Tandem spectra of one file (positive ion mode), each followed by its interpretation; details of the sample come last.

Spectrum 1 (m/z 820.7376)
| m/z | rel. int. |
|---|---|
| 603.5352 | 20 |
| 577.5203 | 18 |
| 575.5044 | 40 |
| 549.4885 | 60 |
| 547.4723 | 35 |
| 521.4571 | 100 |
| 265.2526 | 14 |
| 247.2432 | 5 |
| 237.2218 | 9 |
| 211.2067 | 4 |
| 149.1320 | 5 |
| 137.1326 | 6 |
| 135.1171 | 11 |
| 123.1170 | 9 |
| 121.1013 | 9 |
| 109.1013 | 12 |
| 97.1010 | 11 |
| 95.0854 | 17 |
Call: [M+NH4]+ of TG 48:2, C51H94O6 (rule-based lipid annotation). Elutes at 1625 s.
Peaks: 603.5352 C39H71O4+ | 577.5203 C37H69O4+ | 575.5044 C37H67O4+ | 549.4885 C35H65O4+ | 547.4723 C35H63O4+ | 521.4571 C33H61O4+ | 265.2526 C18H33O+ | 237.2218 C16H29O+ | 211.2067 C14H27O+ | 149.1320 C11H17+ | 137.1326 C10H17+ | 135.1171 C10H15+ | 123.1170 C9H15+ | 121.1013 C9H13+ | 109.1013 C8H13+ | 97.1010 C7H13+ | 95.0854 C7H11+

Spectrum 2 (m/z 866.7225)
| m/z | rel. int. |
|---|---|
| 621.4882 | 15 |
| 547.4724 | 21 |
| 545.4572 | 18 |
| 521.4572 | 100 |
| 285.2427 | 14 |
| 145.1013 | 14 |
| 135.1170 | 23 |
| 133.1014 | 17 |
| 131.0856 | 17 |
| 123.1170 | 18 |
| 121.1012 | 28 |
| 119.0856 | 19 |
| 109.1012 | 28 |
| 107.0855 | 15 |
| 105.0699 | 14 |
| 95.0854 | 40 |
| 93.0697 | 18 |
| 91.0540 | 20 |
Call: Best ion formula, uncertain: C55H96NO6+. Elutes at 1573 s.
Peaks: 621.4882 C41H65O4+ | 547.4724 C35H63O4+ | 545.4572 C35H61O4+ | 521.4572 C33H61O4+ | 285.2427 C17H33O3+ | 145.1013 C11H13+ | 135.1170 C10H15+ | 133.1014 C10H13+ | 131.0856 C10H11+ | 123.1170 C9H15+ | 121.1012 C9H13+ | 119.0856 C9H11+ | 109.1012 C8H13+ | 107.0855 C8H11+ | 105.0699 C8H9+ | 95.0854 C7H11+ | 93.0697 C7H9+ | 91.0540 C7H7+

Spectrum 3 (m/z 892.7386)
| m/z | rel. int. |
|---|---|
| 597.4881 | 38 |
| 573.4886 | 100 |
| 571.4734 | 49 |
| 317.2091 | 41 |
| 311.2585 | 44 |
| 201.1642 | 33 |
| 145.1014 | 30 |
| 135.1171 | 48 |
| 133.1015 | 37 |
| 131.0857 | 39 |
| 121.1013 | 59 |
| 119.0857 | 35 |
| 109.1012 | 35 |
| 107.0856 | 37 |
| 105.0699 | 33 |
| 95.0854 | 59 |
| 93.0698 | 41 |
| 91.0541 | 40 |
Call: [M+NH4]+ of TG 54:8, C57H94O6 (rule-based lipid annotation). Elutes at 1573 s.
Peaks: 597.4881 C39H65O4+ | 573.4886 C37H65O4+ | 571.4734 C37H63O4+ | 311.2585 C19H35O3+ | 201.1642 C15H21+ | 145.1014 C11H13+ | 135.1171 C10H15+ | 133.1015 C10H13+ | 131.0857 C10H11+ | 121.1013 C9H13+ | 119.0857 C9H11+ | 109.1012 C8H13+ | 107.0856 C8H11+ | 105.0699 C8H9+ | 95.0854 C7H11+ | 93.0698 C7H9+ | 91.0541 C7H7+

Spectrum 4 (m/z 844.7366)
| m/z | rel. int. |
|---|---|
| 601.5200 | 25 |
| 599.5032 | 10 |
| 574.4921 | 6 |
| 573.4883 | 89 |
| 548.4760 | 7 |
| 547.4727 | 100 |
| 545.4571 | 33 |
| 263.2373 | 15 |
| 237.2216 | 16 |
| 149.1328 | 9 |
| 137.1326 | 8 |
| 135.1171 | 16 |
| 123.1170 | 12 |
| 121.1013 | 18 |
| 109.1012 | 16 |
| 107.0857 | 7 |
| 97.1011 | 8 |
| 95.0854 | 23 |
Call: Lipid: TG 50:4 (C53H94O6, [M+NH4]+). Sum composition; the individual chains are not resolved. Elutes at 1598 s.
Peaks: 601.5200 C39H69O4+ | 599.5032 C39H67O4+ | 573.4883 C37H65O4+ | 547.4727 C35H63O4+ | 545.4571 C35H61O4+ | 263.2373 C18H31O+ | 237.2216 C16H29O+ | 149.1328 C11H17+ | 137.1326 C10H17+ | 135.1171 C10H15+ | 123.1170 C9H15+ | 121.1013 C9H13+ | 109.1012 C8H13+ | 107.0857 C8H11+ | 97.1011 C7H13+ | 95.0854 C7H11+

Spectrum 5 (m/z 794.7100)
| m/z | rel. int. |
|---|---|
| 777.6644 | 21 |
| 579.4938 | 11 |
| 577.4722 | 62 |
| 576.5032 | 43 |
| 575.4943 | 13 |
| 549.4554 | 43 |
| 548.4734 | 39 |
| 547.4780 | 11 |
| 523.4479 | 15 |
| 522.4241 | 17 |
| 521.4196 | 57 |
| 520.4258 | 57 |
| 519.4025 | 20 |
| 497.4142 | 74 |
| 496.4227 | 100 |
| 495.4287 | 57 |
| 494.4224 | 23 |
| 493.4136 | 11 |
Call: Not annotated. Elutes at 1600 s.

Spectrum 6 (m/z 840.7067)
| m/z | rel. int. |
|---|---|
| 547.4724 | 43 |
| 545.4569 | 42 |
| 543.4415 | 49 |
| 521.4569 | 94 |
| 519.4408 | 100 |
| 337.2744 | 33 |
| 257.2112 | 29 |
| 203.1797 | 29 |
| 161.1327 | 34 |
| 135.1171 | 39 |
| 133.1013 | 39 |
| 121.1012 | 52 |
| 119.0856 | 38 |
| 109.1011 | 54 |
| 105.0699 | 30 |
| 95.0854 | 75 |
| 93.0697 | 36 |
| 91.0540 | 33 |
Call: Level 3: TG 50:6 | C53H90O6 | [M+NH4]+. Elutes at 1559 s.
Peaks: 547.4724 C35H63O4+ | 545.4569 C35H61O4+ | 543.4415 C35H59O4+ | 521.4569 C33H61O4+ | 519.4408 C33H59O4+ | 337.2744 C21H37O3+ | 257.2112 C15H29O3+ | 203.1797 C15H23+ | 161.1327 C12H17+ | 135.1171 C10H15+ | 133.1013 C10H13+ | 121.1012 C9H13+ | 119.0856 C9H11+ | 109.1011 C8H13+ | 105.0699 C8H9+ | 95.0854 C7H11+ | 93.0697 C7H9+ | 91.0540 C7H7+

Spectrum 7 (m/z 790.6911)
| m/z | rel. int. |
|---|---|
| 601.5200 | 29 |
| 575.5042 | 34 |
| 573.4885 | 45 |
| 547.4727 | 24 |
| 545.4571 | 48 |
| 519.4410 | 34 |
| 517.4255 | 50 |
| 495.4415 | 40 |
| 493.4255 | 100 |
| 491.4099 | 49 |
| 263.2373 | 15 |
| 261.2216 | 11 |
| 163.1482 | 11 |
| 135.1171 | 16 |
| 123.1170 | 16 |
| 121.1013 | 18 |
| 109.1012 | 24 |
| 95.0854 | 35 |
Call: Lipid: TG 46:3 (C49H88O6, [M+NH4]+). Elutes at 1567 s.
Peaks: 601.5200 C39H69O4+ (loss of C10H23NO2) | 575.5042 C37H67O4+ | 573.4885 C37H65O4+ | 547.4727 C35H63O4+ | 545.4571 C35H61O4+ | 519.4410 C33H59O4+ | 517.4255 C33H57O4+ | 495.4415 C31H59O4+ | 493.4255 C31H57O4+ | 491.4099 C31H55O4+ | 263.2373 C18H31O+ | 261.2216 C18H29O+ | 163.1482 C12H19+ | 135.1171 C10H15+ | 123.1170 C9H15+ | 121.1013 C9H13+ | 109.1012 C8H13+ | 95.0854 C7H11+

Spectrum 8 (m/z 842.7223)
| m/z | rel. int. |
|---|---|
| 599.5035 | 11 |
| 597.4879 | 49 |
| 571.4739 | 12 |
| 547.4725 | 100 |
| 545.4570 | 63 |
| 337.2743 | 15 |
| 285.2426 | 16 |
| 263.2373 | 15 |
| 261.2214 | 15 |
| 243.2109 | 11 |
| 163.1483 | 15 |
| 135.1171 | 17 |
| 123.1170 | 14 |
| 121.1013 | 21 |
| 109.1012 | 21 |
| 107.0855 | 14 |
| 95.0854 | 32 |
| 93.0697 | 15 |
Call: Level 3: TG 50:5 | C53H92O6 | [M+NH4]+. Elutes at 1580 s.
Peaks: 599.5035 C39H67O4+ | 597.4879 C39H65O4+ | 571.4739 C37H63O4+ | 547.4725 C35H63O4+ | 545.4570 C35H61O4+ | 337.2743 C21H37O3+ | 285.2426 C17H33O3+ | 263.2373 C18H31O+ | 261.2214 C18H29O+ | 243.2109 C18H27+ | 163.1483 C12H19+ | 135.1171 C10H15+ | 123.1170 C9H15+ | 121.1013 C9H13+ | 109.1012 C8H13+ | 107.0855 C8H11+ | 95.0854 C7H11+ | 93.0697 C7H9+

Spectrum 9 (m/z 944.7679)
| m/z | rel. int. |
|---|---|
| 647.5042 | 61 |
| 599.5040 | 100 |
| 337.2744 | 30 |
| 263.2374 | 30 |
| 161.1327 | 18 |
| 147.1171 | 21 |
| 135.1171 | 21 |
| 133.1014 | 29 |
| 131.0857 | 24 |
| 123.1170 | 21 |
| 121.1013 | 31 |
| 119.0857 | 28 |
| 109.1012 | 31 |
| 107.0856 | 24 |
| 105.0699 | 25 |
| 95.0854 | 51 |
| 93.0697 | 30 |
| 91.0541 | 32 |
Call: [M+NH4]+ of TG 58:10, C61H98O6 (rule-based lipid annotation). Elutes at 1583 s.
Peaks: 647.5042 C43H67O4+ | 599.5040 C39H67O4+ | 337.2744 C21H37O3+ | 263.2374 C18H31O+ | 161.1327 C12H17+ | 147.1171 C11H15+ | 135.1171 C10H15+ | 133.1014 C10H13+ | 131.0857 C10H11+ | 123.1170 C9H15+ | 121.1013 C9H13+ | 119.0857 C9H11+ | 109.1012 C8H13+ | 107.0856 C8H11+ | 105.0699 C8H9+ | 95.0854 C7H11+ | 93.0697 C7H9+ | 91.0541 C7H7+

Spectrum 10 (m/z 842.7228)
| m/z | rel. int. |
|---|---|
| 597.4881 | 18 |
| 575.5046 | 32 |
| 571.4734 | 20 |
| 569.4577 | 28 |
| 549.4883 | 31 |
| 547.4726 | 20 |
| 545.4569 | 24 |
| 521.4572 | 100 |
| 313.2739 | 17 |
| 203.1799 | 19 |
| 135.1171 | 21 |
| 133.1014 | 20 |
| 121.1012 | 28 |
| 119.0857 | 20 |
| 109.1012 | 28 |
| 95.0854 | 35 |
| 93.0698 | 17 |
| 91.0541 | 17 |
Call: [M+NH4]+ of TG 50:5, C53H92O6 (rule-based lipid annotation). Elutes at 1590 s.
Peaks: 597.4881 C39H65O4+ | 575.5046 C37H67O4+ | 571.4734 C37H63O4+ | 569.4577 C37H61O4+ | 549.4883 C35H65O4+ | 547.4726 C35H63O4+ | 545.4569 C35H61O4+ | 521.4572 C33H61O4+ | 313.2739 C19H37O3+ | 203.1799 C15H23+ | 135.1171 C10H15+ | 133.1014 C10H13+ | 121.1012 C9H13+ | 119.0857 C9H11+ | 109.1012 C8H13+ | 95.0854 C7H11+ | 93.0698 C7H9+ | 91.0541 C7H7+

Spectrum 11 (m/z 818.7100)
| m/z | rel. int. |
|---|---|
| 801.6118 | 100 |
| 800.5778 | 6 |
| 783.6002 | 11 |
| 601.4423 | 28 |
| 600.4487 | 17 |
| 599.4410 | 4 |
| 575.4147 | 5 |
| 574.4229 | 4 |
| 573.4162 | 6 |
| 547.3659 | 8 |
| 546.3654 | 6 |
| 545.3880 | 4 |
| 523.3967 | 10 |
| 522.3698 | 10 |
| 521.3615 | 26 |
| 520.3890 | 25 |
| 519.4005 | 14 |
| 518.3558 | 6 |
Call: Not annotated. Elutes at 1569 s.

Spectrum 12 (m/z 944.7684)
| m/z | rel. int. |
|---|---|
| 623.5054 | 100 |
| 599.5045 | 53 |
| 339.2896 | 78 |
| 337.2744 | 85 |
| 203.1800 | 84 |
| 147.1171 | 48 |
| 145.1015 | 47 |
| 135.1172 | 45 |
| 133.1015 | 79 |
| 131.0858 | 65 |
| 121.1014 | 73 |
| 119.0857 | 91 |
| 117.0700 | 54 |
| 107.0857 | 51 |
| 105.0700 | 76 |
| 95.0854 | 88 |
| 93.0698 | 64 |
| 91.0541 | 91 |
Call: triacylglycerol; TG 58:10; C61H98O6; [M+NH4]+. Elutes at 1592 s.
Peaks: 623.5054 C41H67O4+ | 599.5045 C39H67O4+ | 339.2896 C21H39O3+ | 337.2744 C21H37O3+ | 203.1800 C15H23+ | 147.1171 C11H15+ | 145.1015 C11H13+ | 135.1172 C10H15+ | 133.1015 C10H13+ | 131.0858 C10H11+ | 121.1014 C9H13+ | 119.0857 C9H11+ | 117.0700 C9H9+ | 107.0857 C8H11+ | 105.0700 C8H9+ | 95.0854 C7H11+ | 93.0698 C7H9+ | 91.0541 C7H7+

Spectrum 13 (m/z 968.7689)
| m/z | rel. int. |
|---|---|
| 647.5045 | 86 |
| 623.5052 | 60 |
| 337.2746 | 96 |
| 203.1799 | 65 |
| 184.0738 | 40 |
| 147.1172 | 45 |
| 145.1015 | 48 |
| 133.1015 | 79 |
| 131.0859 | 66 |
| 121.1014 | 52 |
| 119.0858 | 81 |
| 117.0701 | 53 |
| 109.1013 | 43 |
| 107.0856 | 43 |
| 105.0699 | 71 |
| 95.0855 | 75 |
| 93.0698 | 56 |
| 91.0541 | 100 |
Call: triacylglycerol; TG 60:12; C63H98O6; [M+NH4]+. Elutes at 1574 s.
Peaks: 647.5045 C43H67O4+ | 623.5052 C41H67O4+ | 337.2746 C21H37O3+ | 203.1799 C15H23+ | 147.1172 C11H15+ | 145.1015 C11H13+ | 133.1015 C10H13+ | 131.0859 C10H11+ | 121.1014 C9H13+ | 119.0858 C9H11+ | 117.0701 C9H9+ | 109.1013 C8H13+ | 107.0856 C8H11+ | 105.0699 C8H9+ | 95.0855 C7H11+ | 93.0698 C7H9+ | 91.0541 C7H7+

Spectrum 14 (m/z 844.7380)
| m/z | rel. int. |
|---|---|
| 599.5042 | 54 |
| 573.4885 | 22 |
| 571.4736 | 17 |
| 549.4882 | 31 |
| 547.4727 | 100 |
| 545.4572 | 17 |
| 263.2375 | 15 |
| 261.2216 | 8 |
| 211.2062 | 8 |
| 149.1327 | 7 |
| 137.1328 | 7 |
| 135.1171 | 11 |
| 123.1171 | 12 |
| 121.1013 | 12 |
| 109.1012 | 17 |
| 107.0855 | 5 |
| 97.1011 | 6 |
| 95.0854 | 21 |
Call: [M+NH4]+ of TG 50:4, C53H94O6 (rule-based lipid annotation). Sum composition; the individual chains are not resolved. Elutes at 1605 s.
Peaks: 599.5042 C39H67O4+ | 573.4885 C37H65O4+ | 571.4736 C37H63O4+ | 549.4882 C35H65O4+ | 547.4727 C35H63O4+ | 545.4572 C35H61O4+ | 263.2375 C18H31O+ | 261.2216 C18H29O+ | 211.2062 C14H27O+ | 149.1327 C11H17+ | 137.1328 C10H17+ | 135.1171 C10H15+ | 123.1171 C9H15+ | 121.1013 C9H13+ | 109.1012 C8H13+ | 107.0855 C8H11+ | 97.1011 C7H13+ | 95.0854 C7H11+

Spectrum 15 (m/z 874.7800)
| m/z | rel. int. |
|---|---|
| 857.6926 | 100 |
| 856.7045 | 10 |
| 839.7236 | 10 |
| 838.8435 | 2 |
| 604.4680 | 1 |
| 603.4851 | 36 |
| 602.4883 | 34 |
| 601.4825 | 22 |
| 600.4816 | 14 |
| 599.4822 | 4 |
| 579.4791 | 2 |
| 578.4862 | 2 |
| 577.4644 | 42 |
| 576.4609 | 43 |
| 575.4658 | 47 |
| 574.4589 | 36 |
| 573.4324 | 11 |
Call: Not annotated. Elutes at 1630 s.

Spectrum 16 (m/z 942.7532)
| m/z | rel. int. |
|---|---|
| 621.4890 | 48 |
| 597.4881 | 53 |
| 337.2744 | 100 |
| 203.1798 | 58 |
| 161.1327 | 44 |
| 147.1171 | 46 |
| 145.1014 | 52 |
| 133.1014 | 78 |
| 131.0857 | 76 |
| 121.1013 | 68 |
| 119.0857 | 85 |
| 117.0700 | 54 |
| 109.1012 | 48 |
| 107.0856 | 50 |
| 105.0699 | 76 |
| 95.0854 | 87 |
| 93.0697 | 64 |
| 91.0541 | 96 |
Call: Lipid: TG 58:11 (C61H96O6, [M+NH4]+). Elutes at 1560 s.
Peaks: 621.4890 C41H65O4+ | 597.4881 C39H65O4+ | 337.2744 C21H37O3+ | 203.1798 C15H23+ | 161.1327 C12H17+ | 147.1171 C11H15+ | 145.1014 C11H13+ | 133.1014 C10H13+ | 131.0857 C10H11+ | 121.1013 C9H13+ | 119.0857 C9H11+ | 117.0700 C9H9+ | 109.1012 C8H13+ | 107.0856 C8H11+ | 105.0699 C8H9+ | 95.0854 C7H11+ | 93.0697 C7H9+ | 91.0541 C7H7+

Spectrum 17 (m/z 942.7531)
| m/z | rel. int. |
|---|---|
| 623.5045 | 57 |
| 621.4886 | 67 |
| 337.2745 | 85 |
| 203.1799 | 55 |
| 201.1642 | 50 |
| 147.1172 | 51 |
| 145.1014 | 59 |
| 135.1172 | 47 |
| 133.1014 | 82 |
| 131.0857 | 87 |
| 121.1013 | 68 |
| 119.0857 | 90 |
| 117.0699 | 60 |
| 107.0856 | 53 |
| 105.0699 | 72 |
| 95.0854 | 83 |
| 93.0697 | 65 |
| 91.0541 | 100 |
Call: [M+NH4]+ of TG 58:11, C61H96O6 (rule-based lipid annotation). Elutes at 1568 s.
Peaks: 623.5045 C41H67O4+ | 621.4886 C41H65O4+ | 337.2745 C21H37O3+ | 203.1799 C15H23+ | 201.1642 C15H21+ | 147.1172 C11H15+ | 145.1014 C11H13+ | 135.1172 C10H15+ | 133.1014 C10H13+ | 131.0857 C10H11+ | 121.1013 C9H13+ | 119.0857 C9H11+ | 117.0699 C9H9+ | 107.0856 C8H11+ | 105.0699 C8H9+ | 95.0854 C7H11+ | 93.0697 C7H9+ | 91.0541 C7H7+

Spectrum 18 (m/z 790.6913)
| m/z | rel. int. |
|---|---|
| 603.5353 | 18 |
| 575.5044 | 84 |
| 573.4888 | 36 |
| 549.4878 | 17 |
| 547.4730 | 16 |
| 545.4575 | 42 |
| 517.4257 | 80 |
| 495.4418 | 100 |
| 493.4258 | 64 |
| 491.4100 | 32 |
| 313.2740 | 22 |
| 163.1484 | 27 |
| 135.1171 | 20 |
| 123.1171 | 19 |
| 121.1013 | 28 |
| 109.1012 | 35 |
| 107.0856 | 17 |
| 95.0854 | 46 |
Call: Lipid: TG 46:3 (C49H88O6, [M+NH4]+). Elutes at 1578 s.
Peaks: 603.5353 C39H71O4+ (loss of C10H21NO2) | 575.5044 C37H67O4+ | 573.4888 C37H65O4+ | 549.4878 C35H65O4+ | 547.4730 C35H63O4+ | 545.4575 C35H61O4+ | 517.4257 C33H57O4+ | 495.4418 C31H59O4+ | 493.4258 C31H57O4+ | 491.4100 C31H55O4+ | 313.2740 C19H37O3+ | 163.1484 C12H19+ | 135.1171 C10H15+ | 123.1171 C9H15+ | 121.1013 C9H13+ | 109.1012 C8H13+ | 107.0856 C8H11+ | 95.0854 C7H11+

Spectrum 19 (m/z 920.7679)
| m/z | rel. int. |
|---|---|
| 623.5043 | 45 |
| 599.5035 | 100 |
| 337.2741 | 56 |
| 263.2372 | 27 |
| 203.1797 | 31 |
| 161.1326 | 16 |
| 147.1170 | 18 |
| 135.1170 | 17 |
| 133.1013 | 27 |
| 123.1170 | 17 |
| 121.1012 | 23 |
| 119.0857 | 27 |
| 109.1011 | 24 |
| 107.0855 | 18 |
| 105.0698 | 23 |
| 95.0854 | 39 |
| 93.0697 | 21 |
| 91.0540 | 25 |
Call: [M+NH4]+ of TG 56:8, C59H98O6 (rule-based lipid annotation). Elutes at 1597 s.
Peaks: 623.5043 C41H67O4+ | 599.5035 C39H67O4+ | 337.2741 C21H37O3+ | 263.2372 C18H31O+ | 203.1797 C15H23+ | 161.1326 C12H17+ | 147.1170 C11H15+ | 135.1170 C10H15+ | 133.1013 C10H13+ | 123.1170 C9H15+ | 121.1012 C9H13+ | 119.0857 C9H11+ | 109.1011 C8H13+ | 107.0855 C8H11+ | 105.0698 C8H9+ | 95.0854 C7H11+ | 93.0697 C7H9+ | 91.0540 C7H7+

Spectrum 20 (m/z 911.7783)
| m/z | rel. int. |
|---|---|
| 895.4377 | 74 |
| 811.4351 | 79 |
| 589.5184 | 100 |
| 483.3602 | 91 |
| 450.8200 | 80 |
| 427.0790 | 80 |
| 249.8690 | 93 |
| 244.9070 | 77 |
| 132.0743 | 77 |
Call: No confident match or formula. Elutes at 1610 s.

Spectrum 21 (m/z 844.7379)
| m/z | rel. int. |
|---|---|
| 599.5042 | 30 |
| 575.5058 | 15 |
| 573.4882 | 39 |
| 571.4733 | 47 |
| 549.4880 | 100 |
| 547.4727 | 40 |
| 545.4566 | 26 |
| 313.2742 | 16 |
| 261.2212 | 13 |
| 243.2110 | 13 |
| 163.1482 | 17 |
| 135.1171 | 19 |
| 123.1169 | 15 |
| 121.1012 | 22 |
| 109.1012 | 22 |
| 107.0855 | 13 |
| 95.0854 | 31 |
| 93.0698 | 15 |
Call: triacylglycerol; TG 50:4; C53H94O6; [M+NH4]+. Elutes at 1614 s.
Peaks: 599.5042 C39H67O4+ | 575.5058 C37H67O4+ | 573.4882 C37H65O4+ | 571.4733 C37H63O4+ | 549.4880 C35H65O4+ | 547.4727 C35H63O4+ | 545.4566 C35H61O4+ | 313.2742 C19H37O3+ | 261.2212 C18H29O+ | 243.2110 C18H27+ | 163.1482 C12H19+ | 135.1171 C10H15+ | 123.1169 C9H15+ | 121.1012 C9H13+ | 109.1012 C8H13+ | 107.0855 C8H11+ | 95.0854 C7H11+ | 93.0698 C7H9+

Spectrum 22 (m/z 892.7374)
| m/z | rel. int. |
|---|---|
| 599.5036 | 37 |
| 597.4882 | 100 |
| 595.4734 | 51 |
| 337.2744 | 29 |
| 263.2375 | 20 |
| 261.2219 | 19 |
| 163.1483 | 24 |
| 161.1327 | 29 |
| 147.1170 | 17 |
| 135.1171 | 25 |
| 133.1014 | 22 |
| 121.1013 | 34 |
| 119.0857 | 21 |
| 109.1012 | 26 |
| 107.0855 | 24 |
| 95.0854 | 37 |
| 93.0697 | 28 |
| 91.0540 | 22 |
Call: Level 3: TG 54:8 | C57H94O6 | [M+NH4]+. Elutes at 1562 s.
Peaks: 599.5036 C39H67O4+ | 597.4882 C39H65O4+ | 595.4734 C39H63O4+ | 337.2744 C21H37O3+ | 263.2375 C18H31O+ | 261.2219 C18H29O+ | 163.1483 C12H19+ | 161.1327 C12H17+ | 147.1170 C11H15+ | 135.1171 C10H15+ | 133.1014 C10H13+ | 121.1013 C9H13+ | 119.0857 C9H11+ | 109.1012 C8H13+ | 107.0855 C8H11+ | 95.0854 C7H11+ | 93.0697 C7H9+ | 91.0540 C7H7+

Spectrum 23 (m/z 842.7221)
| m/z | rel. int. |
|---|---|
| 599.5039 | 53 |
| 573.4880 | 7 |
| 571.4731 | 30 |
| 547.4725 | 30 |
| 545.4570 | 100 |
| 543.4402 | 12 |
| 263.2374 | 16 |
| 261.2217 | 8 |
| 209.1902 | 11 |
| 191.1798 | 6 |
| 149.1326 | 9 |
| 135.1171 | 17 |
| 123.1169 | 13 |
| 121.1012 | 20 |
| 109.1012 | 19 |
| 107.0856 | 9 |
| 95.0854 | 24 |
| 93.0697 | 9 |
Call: [M+NH4]+ of TG 50:5, C53H92O6 (rule-based lipid annotation). Elutes at 1570 s.
Peaks: 599.5039 C39H67O4+ | 573.4880 C37H65O4+ | 571.4731 C37H63O4+ | 547.4725 C35H63O4+ | 545.4570 C35H61O4+ | 543.4402 C35H59O4+ | 263.2374 C18H31O+ | 261.2217 C18H29O+ | 209.1902 C14H25O+ | 191.1798 C14H23+ | 149.1326 C11H17+ | 135.1171 C10H15+ | 123.1169 C9H15+ | 121.1012 C9H13+ | 109.1012 C8H13+ | 107.0856 C8H11+ | 95.0854 C7H11+ | 93.0697 C7H9+

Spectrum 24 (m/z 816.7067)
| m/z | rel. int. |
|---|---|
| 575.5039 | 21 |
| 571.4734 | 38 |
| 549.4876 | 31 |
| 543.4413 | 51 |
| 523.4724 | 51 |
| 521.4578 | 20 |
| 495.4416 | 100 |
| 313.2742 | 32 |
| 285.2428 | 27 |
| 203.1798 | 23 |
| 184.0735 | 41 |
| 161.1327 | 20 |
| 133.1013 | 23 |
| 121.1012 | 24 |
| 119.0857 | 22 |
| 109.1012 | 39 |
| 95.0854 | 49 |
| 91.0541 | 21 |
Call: triacylglycerol; TG 48:4; C51H90O6; [M+NH4]+. Elutes at 1587 s.
Peaks: 575.5039 C37H67O4+ | 571.4734 C37H63O4+ | 549.4876 C35H65O4+ | 543.4413 C35H59O4+ | 523.4724 C33H63O4+ | 521.4578 C33H61O4+ | 495.4416 C31H59O4+ | 313.2742 C19H37O3+ | 285.2428 C17H33O3+ | 203.1798 C15H23+ | 161.1327 C12H17+ | 133.1013 C10H13+ | 121.1012 C9H13+ | 119.0857 C9H11+ | 109.1012 C8H13+ | 95.0854 C7H11+ | 91.0541 C7H7+

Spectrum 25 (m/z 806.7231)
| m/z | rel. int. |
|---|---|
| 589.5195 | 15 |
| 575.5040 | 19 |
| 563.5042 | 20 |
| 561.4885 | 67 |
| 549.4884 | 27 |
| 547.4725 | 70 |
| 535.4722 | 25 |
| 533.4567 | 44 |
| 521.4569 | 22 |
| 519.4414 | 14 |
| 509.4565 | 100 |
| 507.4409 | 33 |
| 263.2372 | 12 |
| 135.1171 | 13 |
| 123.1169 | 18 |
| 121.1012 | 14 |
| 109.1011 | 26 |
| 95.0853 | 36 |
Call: [M+NH4]+ of TG 47:2, C50H92O6 (rule-based lipid annotation). Elutes at 1618 s.
Peaks: 589.5195 C38H69O4+ | 575.5040 C37H67O4+ | 563.5042 C36H67O4+ | 561.4885 C36H65O4+ | 549.4884 C35H65O4+ | 547.4725 C35H63O4+ | 535.4722 C34H63O4+ | 533.4567 C34H61O4+ | 521.4569 C33H61O4+ | 519.4414 C33H59O4+ | 509.4565 C32H61O4+ | 507.4409 C32H59O4+ | 263.2372 C18H31O+ | 135.1171 C10H15+ | 123.1169 C9H15+ | 121.1012 C9H13+ | 109.1011 C8H13+ | 95.0853 C7H11+

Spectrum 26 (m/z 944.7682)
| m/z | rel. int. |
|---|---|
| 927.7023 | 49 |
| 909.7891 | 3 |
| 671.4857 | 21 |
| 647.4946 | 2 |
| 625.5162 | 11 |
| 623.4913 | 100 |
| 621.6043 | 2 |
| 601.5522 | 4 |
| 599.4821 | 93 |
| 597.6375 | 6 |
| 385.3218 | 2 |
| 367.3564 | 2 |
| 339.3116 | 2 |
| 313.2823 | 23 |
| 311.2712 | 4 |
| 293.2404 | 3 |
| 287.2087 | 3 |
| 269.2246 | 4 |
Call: The ion is C61H102NO6+. Elutes at 1604 s.
Peaks: 623.4913 C40H65NO4+• | 599.4821 C42H63O2+

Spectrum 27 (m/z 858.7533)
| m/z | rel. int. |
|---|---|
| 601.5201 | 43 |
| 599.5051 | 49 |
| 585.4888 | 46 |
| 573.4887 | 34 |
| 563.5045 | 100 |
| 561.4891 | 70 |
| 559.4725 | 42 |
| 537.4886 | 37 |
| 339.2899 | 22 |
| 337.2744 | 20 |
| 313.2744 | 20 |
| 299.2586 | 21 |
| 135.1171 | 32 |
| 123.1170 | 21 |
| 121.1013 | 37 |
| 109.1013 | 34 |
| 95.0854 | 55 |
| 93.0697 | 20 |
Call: [M+NH4]+ of TG 51:4, C54H96O6 (rule-based lipid annotation). Elutes at 1629 s.
Peaks: 601.5201 C39H69O4+ | 599.5051 C39H67O4+ | 585.4888 C38H65O4+ | 573.4887 C37H65O4+ | 563.5045 C36H67O4+ | 561.4891 C36H65O4+ | 559.4725 C36H63O4+ | 537.4886 C34H65O4+ | 339.2899 C21H39O3+ | 337.2744 C21H37O3+ | 313.2744 C19H37O3+ | 299.2586 C18H35O3+ | 135.1171 C10H15+ | 123.1170 C9H15+ | 121.1013 C9H13+ | 109.1013 C8H13+ | 95.0854 C7H11+ | 93.0697 C7H9+

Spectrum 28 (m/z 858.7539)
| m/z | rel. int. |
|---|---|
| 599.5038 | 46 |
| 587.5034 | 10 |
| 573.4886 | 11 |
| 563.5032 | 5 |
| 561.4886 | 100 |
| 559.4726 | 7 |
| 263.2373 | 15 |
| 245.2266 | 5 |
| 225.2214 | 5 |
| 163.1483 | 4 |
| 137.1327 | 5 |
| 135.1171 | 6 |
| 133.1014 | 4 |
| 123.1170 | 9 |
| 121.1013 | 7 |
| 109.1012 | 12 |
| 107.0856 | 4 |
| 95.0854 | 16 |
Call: triacylglycerol; TG 51:4; C54H96O6; [M+NH4]+. Elutes at 1617 s.
Peaks: 599.5038 C39H67O4+ | 587.5034 C38H67O4+ | 573.4886 C37H65O4+ | 563.5032 C36H67O4+ | 561.4886 C36H65O4+ | 559.4726 C36H63O4+ | 263.2373 C18H31O+ | 245.2266 C18H29+ | 225.2214 C15H29O+ | 163.1483 C12H19+ | 137.1327 C10H17+ | 135.1171 C10H15+ | 133.1014 C10H13+ | 123.1170 C9H15+ | 121.1013 C9H13+ | 109.1012 C8H13+ | 107.0856 C8H11+ | 95.0854 C7H11+

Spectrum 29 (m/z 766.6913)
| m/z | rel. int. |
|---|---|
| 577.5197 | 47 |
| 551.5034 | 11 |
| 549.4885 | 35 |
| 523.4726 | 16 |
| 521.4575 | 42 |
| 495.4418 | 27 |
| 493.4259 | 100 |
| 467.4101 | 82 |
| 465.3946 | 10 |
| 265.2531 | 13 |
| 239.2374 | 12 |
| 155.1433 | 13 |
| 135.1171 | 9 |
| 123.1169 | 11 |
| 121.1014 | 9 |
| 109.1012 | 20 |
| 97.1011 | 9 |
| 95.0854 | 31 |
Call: Lipid: TG 44:1 (C47H88O6, [M+NH4]+). Only the total of carbons and double bonds is known. Elutes at 1599 s.
Peaks: 577.5197 C37H69O4+ (loss of C10H23NO2) | 551.5034 C35H67O4+ | 549.4885 C35H65O4+ | 523.4726 C33H63O4+ | 521.4575 C33H61O4+ | 495.4418 C31H59O4+ | 493.4259 C31H57O4+ | 467.4101 C29H55O4+ | 465.3946 C29H53O4+ | 265.2531 C18H33O+ | 239.2374 C16H31O+ | 155.1433 C10H19O+ | 135.1171 C10H15+ | 123.1169 C9H15+ | 121.1014 C9H13+ | 109.1012 C8H13+ | 97.1011 C7H13+ | 95.0854 C7H11+

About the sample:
Organism: Homo sapiens
Acquired on: LTQ Velos ETD
Material: blood plasma
Method: LC-MS/MS lipidomics, positive mode
Clinical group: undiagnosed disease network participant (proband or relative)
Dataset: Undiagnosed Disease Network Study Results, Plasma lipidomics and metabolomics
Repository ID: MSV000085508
